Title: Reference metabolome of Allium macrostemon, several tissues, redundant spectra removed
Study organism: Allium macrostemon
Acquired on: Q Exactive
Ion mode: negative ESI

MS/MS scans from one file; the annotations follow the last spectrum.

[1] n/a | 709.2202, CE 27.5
Big peaks (> 30 %) | 175.004 / 179.056 [C6H11O6-] / 190.027 [C10H6O4-•] / 205.051 [C11H9O4-] / 427.124 [C19H23O11-]
Mid-size peaks (10–30 %) | 59.014 [C2H3O2-] / 71.014 [C3H3O2-] / 89.024 [C3H5O3-] / 101.024 [C4H5O3-] / 113.025 [C5H5O3-] / 223.061 [C11H11O5-] / 227.035 [C13H7O4-] / 255.030 / 265.071 [C13H13O6-] / 284.033 [C15H8O6-•] / 489.104
Small peaks (≤ 10 %) | 85.030 [C4H5O2-] / 87.009 [C3H3O3-] / 119.014 / 119.035 [C4H7O4-] / 149.025 [C8H5O3-] / 161.045 [C6H9O5-] / 164.048 / 191.031 / 206.054 / 221.066 / 247.061 [C13H11O5-] / 285.040 [C15H9O6-]
[2] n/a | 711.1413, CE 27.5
Big peaks (> 30 %) | 151.004 / 271.025 / 299.020 / 300.027 [C15H8O7-•] / 301.035 [C15H9O7-] / 463.088 [C21H19O12-] / 505.099 [C23H21O13-] / 667.150
Mid-size peaks (10–30 %) | 178.998 / 243.030 [C13H7O5-] / 255.030 / 506.102
Small peaks (≤ 10 %) | 59.014 [C2H3O2-] / 63.024 / 65.003 [C4HO-] / 71.014 [C3H3O2-] / 83.014 / 89.024 [C3H5O3-] / 101.025 / 107.014 / 121.030 [C7H5O2-] / 227.035 / 256.034 / 272.029 / 302.039 / 462.079 / 464.091 / 668.159
[3] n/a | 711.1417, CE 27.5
Big peaks (> 30 %) | 271.025 / 300.028 [C15H8O7-•] / 301.034 / 667.152 [C29H31O18-]
Mid-size peaks (10–30 %) | 151.004 / 243.030 [C13H7O5-] / 255.030 / 668.156
Small peaks (≤ 10 %) | 59.014 / 65.003 [C4HO-] / 71.014 / 85.030 / 89.025 / 101.025 / 107.014 / 113.024 / 116.929 / 121.030 [C7H5O2-] / 134.037 / 163.003 / 175.040 / 178.999 / 193.051 / 227.035 [C13H7O4-] / 272.029 / 302.038 / 463.220 / 625.141 [C27H29O17-]
[4] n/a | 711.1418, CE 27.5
Big peaks (> 30 %) | 271.025 / 299.020 / 301.035 [C15H9O7-] / 667.151 [C29H31O18-]
Mid-size peaks (10–30 %) | 300.026 / 462.081 [C21H18O12-•] / 463.087 / 505.098 [C23H21O13-] / 668.154
Small peaks (≤ 10 %) | 59.014 / 71.014 / 83.014 / 89.025 / 107.014 / 113.024 / 151.004 / 179.057 / 199.040 [C12H7O3-] / 201.019 / 227.035 [C13H7O4-] / 243.030 [C13H7O5-] / 255.029 / 271.096 / 272.029 / 302.039 / 387.108 / 464.091 / 625.137
[5] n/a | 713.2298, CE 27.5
Big peaks (> 30 %) | 134.037 [C8H6O2-•] / 178.027 [C9H6O4-•] / 193.051 [C10H9O4-]
Mid-size peaks (10–30 %) | 59.014 [C2H3O2-] / 71.014 [C3H3O2-] / 89.025 [C3H5O3-] / 101.024 [C4H5O3-] / 113.025 [C5H5O3-] / 137.025 [C7H5O3-] / 149.061 [C9H9O2-] / 161.046 [C6H9O5-] / 179.056 [C6H11O6-] / 713.230 [C32H41O18- (precursor)]
Small peaks (≤ 10 %) | 61.988 / 73.029 [C3H5O2-] / 83.014 [C4H3O2-] / 85.030 [C4H5O2-] / 87.009 / 97.030 [C5H5O2-] / 119.035 [C4H7O4-] / 121.029 [C7H5O2-] / 139.040 [C7H7O3-] / 143.035 [C6H7O4-] / 149.025 [C8H5O3-] / 162.032 / 177.056 [C10H9O3-] / 194.055 / 263.077 [C10H15O8-]
[6] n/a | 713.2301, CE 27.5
Big peaks (> 30 %) | 61.988 / 134.037 [C8H6O2-•] / 150.032 [C8H6O3-•] / 165.056 [C9H9O3-] / 193.051 [C10H9O4-] / 389.124 [C20H21O8-]
Mid-size peaks (10–30 %) | 145.030 [C9H5O2-] / 149.025 [C8H5O3-] / 149.061 [C9H9O2-] / 178.027 [C9H6O4-•] / 195.066 [C10H11O4-] / 235.061 [C12H11O5-] / 341.103 [C19H17O6-] / 551.178 [C26H31O13-]
Small peaks (≤ 10 %) | 71.014 [C3H3O2-] / 121.029 [C7H5O2-] / 137.024 [C7H5O3-] / 146.033 / 160.016 / 163.040 [C9H7O3-] / 175.040 [C10H7O3-] / 176.048 / 191.071 [C11H11O3-] / 194.054 / 282.091 / 390.126 / 530.158 / 650.200
[7] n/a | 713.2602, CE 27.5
Big peaks (> 30 %) | 134.037 [C8H6O2-•] / 713.261 [C40H41O12- (precursor)]
Mid-size peaks (10–30 %) | 61.988 / 132.022 / 133.030 [C8H5O2-] / 135.046 [C8H7O2-] / 160.016 / 161.025 [C9H5O3-] / 175.040 [C10H7O3-] / 179.035 [C9H7O4-] / 193.051 [C10H9O4-]
Small peaks (≤ 10 %) | 79.957 / 89.039 / 117.034 [C8H5O-] / 119.050 / 121.030 / 128.937 / 137.025 [C7H5O3-] / 139.040 / 147.045 / 148.053 / 149.061 [C9H9O2-] / 178.027 / 207.065 / 369.134 / 505.190 / 519.200 / 537.215 [C30H33O9-]
[8] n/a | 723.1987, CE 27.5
Big peaks (> 30 %) | 133.030 [C8H5O2-] / 161.024 [C9H5O3-] / 381.084 [C17H17O10-] / 663.177 [C27H35O19-]
Mid-size peaks (10–30 %) | 59.014 [C2H3O2-] / 71.014 [C3H3O2-] / 89.024 [C3H5O3-] / 99.009 [C4H3O3-] / 123.045 [C7H7O2-] / 149.025 [C8H5O3-] / 177.019 [C9H5O4-] / 179.056 [C6H11O6-] / 195.030 [C9H7O5-] / 339.072 [C15H15O9-]
Small peaks (≤ 10 %) | 87.009 [C3H3O3-] / 105.035 [C7H5O-] / 113.024 [C5H5O3-] / 119.036 [C4H7O4-] / 135.045 [C8H7O2-] / 139.040 [C7H7O3-] / 151.040 [C8H7O3-] / 161.045 / 175.040 [C10H7O3-] / 176.011 / 201.020 / 219.029 [C11H7O5-] / 279.027 / 664.179
[9] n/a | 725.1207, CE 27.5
Big peaks (> 30 %) | 271.025 / 300.027 [C15H8O7-•] / 505.099 [C23H21O13-]
Mid-size peaks (10–30 %) | 243.030 [C13H7O5-] / 301.034 / 506.102
Small peaks (≤ 10 %) | 59.014 / 71.014 / 85.030 / 107.014 / 109.029 / 113.024 / 151.004 / 163.004 / 178.998 / 215.140 / 226.027 / 227.035 / 254.022 / 255.029 / 272.029 / 285.041 / 299.020 / 463.088 / 547.108 / 577.120 / 681.130 [C29H29O19-] / 682.136
[10] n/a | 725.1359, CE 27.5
Big peaks (> 30 %) | 255.030 / 271.025 / 300.028 [C15H8O7-•] / 301.034 / 681.146 [C33H29O16-]
Mid-size peaks (10–30 %) | 243.030 [C13H7O5-] / 682.152
Small peaks (≤ 10 %) | 59.014 / 61.988 / 71.014 / 85.030 / 89.025 / 101.024 / 107.014 / 151.004 / 160.016 / 163.004 / 175.040 / 178.998 / 199.040 [C12H7O3-] / 226.027 / 227.034 / 254.021 / 256.033 / 272.030 / 299.018 / 306.076 / 505.100 [C23H21O13-]
[11] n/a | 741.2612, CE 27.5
Big peaks (> 30 %) | 59.014 [C2H3O2-] / 71.014 [C3H3O2-] / 85.030 [C4H5O2-] / 89.024 [C3H5O3-] / 101.024 [C4H5O3-] / 113.025 [C5H5O3-] / 161.046 [C6H9O5-] / 166.027 [C8H6O4-•] / 323.098 [C12H19O10-]
Mid-size peaks (10–30 %) | 73.030 [C3H5O2-] / 83.014 [C4H3O2-] / 87.009 [C3H3O3-] / 97.030 [C5H5O2-] / 99.009 [C4H3O3-] / 119.035 [C4H7O4-] / 122.037 [C7H6O2-•] / 123.045 [C7H7O2-] / 125.025 [C6H5O3-] / 137.025 [C7H5O3-] / 143.035 [C6H7O4-] / 149.024 [C8H5O3-] / 151.004 / 179.056 [C6H11O6-] / 181.051 [C9H9O4-] / 221.066 [C8H13O7-] / 245.067 [C10H13O7-] / 263.078 [C10H15O8-] / 417.155 [C22H25O8-]
[12] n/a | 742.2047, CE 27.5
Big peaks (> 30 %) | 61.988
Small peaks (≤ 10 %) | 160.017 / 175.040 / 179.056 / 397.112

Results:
1 (709.2202): The ion is C29H41O20-.
2 (711.1413): Likely formula C30H32O20 ([M-H]-, ion C30H31O20-). Class: Flavonoids.
Chance of each structure for C30H32O20 [M-H]-: 0.12 O=C(O)CC(=O)OCC1OC(Oc2c(-c3ccc(OC4OC(CO)C(O)C(O)C4O)c(O)c3)oc3cc(O)cc(O)c3c2=O)C(O)C(O)C1O | 0.06 O=C(O)CC(=O)OCC1OC(Oc2cc(-c3oc4cc(O)cc(O)c4c(=O)c3OC3OC(CO)C(O)C(O)C3O)ccc2O)C(O)C(O)C1O (in silico) | 0.82 not listed
3 (711.1417): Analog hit: Quercetin 3-O-malonylglucoside | O=C(O)CC(=O)OCC1OC(Oc2c(-c3ccc(O)c(O)c3)oc3cc(O)cc(O)c3c2=O)C(O)C(O)C1O | [M-H]- | delta +162.0528 | +C6H10O5. Likely C30H32O20, observed as [M-H]-. The scaffold is a hypothesis.
4 (711.1418): [M-H]- of C30H32O20: quercetin 3-O-(6''-malonyl-glucoside) 7-O-glucoside, O=C(O)CC(=O)OCC1OC(Oc2c(-c3ccc(O)c(O)c3)oc3cc(OC4OC(CO)C(O)C(O)C4O)cc(O)c3c2=O)C(O)C(O)C1O, or an isomer much like it. Class: Flavonoids.
Chance of each structure for C30H32O20 [M-H]-: 0.16 quercetin 3-O-(6''-malonyl-glucoside) 7-O-glucoside, O=C(O)CC(=O)OCC1OC(Oc2c(-c3ccc(O)c(O)c3)oc3cc(OC4OC(CO)C(O)C(O)C4O)cc(O)c3c2=O)C(O)C(O)C1O | 0.08 O=C(O)CC(=O)OCC1OC(Oc2c(-c3ccc(OC4OC(CO)C(O)C(O)C4O)c(O)c3)oc3cc(O)cc(O)c3c2=O)C(O)C(O)C1O | 0.76 not listed
5 (713.2298): Likely formula C32H42O18 ([M-H]-, ion C32H41O18-).
6 (713.2301): The ion is C32H41O18-.
7 (713.2602): The ion is C40H41O12-. Class: Dibenzylbutane lignans.
8 (723.1987): Best ion formula, uncertain: C29H39O21-.
9 (725.1207): Likely formula C30H30O21 ([M-H]-, ion C30H29O21-). Class: Flavonoids.
Chance of each structure for C30H30O21 [M-H]-: 0.11 O=C(O)CC(=O)OCC1OC(Oc2c(-c3ccc(O)c(OC4OC(C(=O)O)C(O)C(O)C4O)c3)oc3cc(O)cc(O)c3c2=O)C(O)C(O)C1O (in silico) | 0.04 O=C(O)CC(=O)OCC1OC(Oc2c(-c3ccc(O)c(O)c3)oc3cc(O)cc(O)c3c2=O)C(OC2OC(C(=O)O)C(O)C(O)C2O)C(O)C1O (in silico) | 0.03 O=C(O)CC(=O)OCC1OC(Oc2c(-c3ccc(O)c(O)c3)oc3cc(OC4OC(C(=O)O)C(O)C(O)C4O)cc(O)c3c2=O)C(O)C(O)C1O (in silico) | 0.82 not listed
10 (725.1359): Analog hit: Quercetin 3-O-malonylglucoside | O=C(O)CC(=O)OCC1OC(Oc2c(-c3ccc(O)c(O)c3)oc3cc(O)cc(O)c3c2=O)C(O)C(O)C1O | [M-H]- | delta +176.0473 | +C10H8O3. Ion C34H29O18-, neutral C34H30O18. The formula is firmer than the structure.
11 (741.2612): The ion is C34H45O18-.
12 (742.2047): Precursor ion composition C28H40NO22-; no structure assigned.
